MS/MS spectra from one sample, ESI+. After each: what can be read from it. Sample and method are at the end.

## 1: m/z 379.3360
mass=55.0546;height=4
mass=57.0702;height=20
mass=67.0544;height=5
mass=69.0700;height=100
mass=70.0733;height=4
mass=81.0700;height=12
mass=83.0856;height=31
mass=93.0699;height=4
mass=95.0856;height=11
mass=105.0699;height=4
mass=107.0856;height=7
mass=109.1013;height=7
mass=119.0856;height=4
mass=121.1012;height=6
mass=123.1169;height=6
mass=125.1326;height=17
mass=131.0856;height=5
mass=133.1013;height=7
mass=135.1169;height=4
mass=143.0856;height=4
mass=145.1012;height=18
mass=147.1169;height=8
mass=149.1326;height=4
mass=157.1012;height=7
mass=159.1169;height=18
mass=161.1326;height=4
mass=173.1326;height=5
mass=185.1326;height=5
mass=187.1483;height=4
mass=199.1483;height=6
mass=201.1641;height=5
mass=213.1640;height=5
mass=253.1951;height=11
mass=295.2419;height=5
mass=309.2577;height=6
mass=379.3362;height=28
Composition C28H43+; not identified further. Class: Steroids and steroid derivatives. RT 8.0 min.
Structure candidates, most likely first: 0.26 Ergosterol, CC(C)C(C)C=CC(C)C1CCC2C3=CC=C4CC(O)CCC4(C)C3CCC21C as [M+H-H2O]+; 0.08 CC(C)C(C)C=CC(C)C1CCC2C3C(O)C=C4CC(O)CCC4(C)C3CCC12C as [M+H-2H2O]+; 0.04 CC1=C(C=CC2=CCCC3(C)C2CCC3C(C)C=CC(C)C(C)C)CC(O)CC1 as [M+H-H2O]+; 0.03 ergosta-7,22-diene-3beta,6beta-diol, CC(C)C(C)C=CC(C)C1CCC2C3=CC(O)C4CC(O)CCC4(C)C3CCC21C as [M+H-2H2O]+; 0.59 something else

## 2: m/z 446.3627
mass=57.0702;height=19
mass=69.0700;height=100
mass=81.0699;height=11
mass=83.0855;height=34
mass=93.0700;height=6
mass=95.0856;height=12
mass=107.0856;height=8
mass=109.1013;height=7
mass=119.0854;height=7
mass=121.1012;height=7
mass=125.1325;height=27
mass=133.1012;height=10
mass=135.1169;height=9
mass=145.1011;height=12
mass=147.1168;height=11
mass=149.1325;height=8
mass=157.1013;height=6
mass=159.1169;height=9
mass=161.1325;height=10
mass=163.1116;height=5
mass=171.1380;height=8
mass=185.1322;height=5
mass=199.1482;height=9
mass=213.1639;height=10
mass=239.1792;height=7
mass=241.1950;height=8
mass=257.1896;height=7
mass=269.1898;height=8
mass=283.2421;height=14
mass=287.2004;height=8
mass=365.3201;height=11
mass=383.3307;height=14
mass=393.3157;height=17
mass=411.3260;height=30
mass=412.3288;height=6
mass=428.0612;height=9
Ion C28H48NO3+, likely [M+NH4]+ of C28H44O3; structure open. RT 8.1 min.
Structure candidates for C28H44O3 [M+NH4]+, most likely first: 0.30 Ergosterol peroxide, CC(C)C(C)C=CC(C)C1CCC2C1(C)CCC1C23C=CC2(CC(O)CCC12C)OO3; 0.70 something else

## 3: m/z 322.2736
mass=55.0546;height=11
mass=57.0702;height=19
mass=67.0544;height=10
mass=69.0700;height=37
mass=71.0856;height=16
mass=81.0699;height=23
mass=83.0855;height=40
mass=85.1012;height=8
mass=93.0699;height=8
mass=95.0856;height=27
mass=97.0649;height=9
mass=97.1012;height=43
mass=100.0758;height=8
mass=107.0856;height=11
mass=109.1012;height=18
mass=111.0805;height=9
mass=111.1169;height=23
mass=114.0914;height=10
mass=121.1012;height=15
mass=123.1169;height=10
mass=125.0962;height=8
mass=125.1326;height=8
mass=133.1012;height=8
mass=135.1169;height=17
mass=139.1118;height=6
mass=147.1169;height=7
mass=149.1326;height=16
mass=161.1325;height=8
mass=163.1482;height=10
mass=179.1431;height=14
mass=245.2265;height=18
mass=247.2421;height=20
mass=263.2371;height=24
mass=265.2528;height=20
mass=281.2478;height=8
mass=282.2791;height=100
Composition C20H36NO2+; not identified further. RT 8.0 min.

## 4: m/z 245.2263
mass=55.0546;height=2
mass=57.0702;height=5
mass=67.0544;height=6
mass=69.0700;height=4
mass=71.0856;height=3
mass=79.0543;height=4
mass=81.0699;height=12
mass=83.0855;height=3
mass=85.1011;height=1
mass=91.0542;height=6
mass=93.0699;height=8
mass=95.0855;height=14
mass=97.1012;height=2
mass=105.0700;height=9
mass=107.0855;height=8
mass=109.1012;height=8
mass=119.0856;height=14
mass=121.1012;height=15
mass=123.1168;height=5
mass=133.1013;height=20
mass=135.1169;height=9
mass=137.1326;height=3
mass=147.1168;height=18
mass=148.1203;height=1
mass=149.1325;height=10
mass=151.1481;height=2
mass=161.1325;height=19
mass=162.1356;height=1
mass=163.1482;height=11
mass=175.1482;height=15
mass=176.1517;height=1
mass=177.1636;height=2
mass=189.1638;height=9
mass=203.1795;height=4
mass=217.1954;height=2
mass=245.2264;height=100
Composition C18H29+; not identified further. RT 8.1 min.

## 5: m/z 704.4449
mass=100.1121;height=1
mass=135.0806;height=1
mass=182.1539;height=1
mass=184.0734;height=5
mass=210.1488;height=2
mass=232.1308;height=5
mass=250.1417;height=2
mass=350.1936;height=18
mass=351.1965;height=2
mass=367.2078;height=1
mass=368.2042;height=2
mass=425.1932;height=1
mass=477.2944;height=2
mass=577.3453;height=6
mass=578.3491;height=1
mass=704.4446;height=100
[M+Na]+ of Enniatin A (C36H63N3O9); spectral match. CCC(C)C1C(=O)OC(C(C)C)C(=O)N(C)C(C(C)CC)C(=O)OC(C(C)C)C(=O)N(C)C(C(C)CC)C(=O)OC(C(C)C)C(=O)N1C Isomers are not excluded. Compound class: Organic acids and derivatives > Peptidomimetics. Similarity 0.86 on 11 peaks. RT 8.1 min.

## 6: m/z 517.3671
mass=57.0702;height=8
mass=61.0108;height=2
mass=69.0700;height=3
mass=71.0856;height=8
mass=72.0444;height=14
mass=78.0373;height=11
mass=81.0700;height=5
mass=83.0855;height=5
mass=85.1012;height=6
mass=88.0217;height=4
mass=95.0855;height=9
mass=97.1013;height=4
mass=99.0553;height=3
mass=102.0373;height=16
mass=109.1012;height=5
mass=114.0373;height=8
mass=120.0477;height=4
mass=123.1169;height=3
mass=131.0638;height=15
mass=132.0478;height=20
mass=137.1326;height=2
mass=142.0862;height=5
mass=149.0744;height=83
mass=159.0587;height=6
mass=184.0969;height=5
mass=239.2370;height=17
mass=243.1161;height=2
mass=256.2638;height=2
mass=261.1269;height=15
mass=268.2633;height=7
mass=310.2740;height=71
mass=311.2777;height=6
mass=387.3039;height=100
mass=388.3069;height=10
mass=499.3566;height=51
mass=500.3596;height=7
Ion C27H53N2O5S+, likely [M+H]+ of C27H52N2O5S; structure open. Class: Fatty Acyls. RT 8.1 min.
Structure candidates for C27H52N2O5S [M+H]+, most likely first: 0.14 CCCCCCCCCCCCCCCC(=O)SCCNC(=O)CCNC(=O)C(O)C(C)(C)CO (in silico); 0.03 CC(C)CCCCCCCCCCCCC(=O)SCCNC(=O)CCNC(=O)C(O)C(C)(C)CO (in silico); 0.83 something else

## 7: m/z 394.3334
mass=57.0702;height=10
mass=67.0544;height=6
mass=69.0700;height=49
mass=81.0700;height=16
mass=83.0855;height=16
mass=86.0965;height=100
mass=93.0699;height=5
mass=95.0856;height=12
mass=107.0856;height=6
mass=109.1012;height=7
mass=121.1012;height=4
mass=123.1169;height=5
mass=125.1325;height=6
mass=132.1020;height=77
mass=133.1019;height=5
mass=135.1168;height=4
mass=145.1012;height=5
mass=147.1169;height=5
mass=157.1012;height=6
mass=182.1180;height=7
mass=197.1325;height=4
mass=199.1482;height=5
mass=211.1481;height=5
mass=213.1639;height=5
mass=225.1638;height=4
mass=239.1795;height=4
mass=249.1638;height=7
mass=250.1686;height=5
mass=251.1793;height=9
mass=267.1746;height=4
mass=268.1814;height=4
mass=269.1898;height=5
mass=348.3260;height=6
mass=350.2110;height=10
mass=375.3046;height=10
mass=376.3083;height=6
Tentative: FA 18:2 amide of leucine (C24H43NO3, [M+H]+). (N-acyl amide). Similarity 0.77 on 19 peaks. RT 8.1 min.

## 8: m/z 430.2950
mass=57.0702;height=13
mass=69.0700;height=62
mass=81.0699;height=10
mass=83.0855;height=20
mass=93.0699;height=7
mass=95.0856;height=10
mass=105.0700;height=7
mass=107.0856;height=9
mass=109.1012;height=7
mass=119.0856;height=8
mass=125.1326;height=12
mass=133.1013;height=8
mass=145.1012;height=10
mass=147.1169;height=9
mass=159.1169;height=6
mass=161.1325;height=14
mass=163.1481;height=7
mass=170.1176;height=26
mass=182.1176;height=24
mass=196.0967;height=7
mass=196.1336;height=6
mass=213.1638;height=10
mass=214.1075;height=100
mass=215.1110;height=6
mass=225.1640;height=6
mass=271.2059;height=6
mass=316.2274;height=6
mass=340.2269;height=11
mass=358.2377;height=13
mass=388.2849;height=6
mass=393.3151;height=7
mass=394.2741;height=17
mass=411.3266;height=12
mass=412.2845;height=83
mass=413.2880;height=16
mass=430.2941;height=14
[M+H]+ of C26H39NO4; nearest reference CCC(C)c1c(O)c(C(=O)C2C3C(C)CC(C)CC3C=CC2C2(C)OC2C)c(O)n1C, or a close isomer. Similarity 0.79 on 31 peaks. RT 8.0 min.

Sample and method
Source: Alternaria
Instrument: Q Exactive
Sample: extract: ethyl acetate; method: C18 reverse phase, positive ESI, Q Exactive; time: 3 weeks; material: fungal culture extract
Data set: Chemical and Genetic Fungal Diversity
Repository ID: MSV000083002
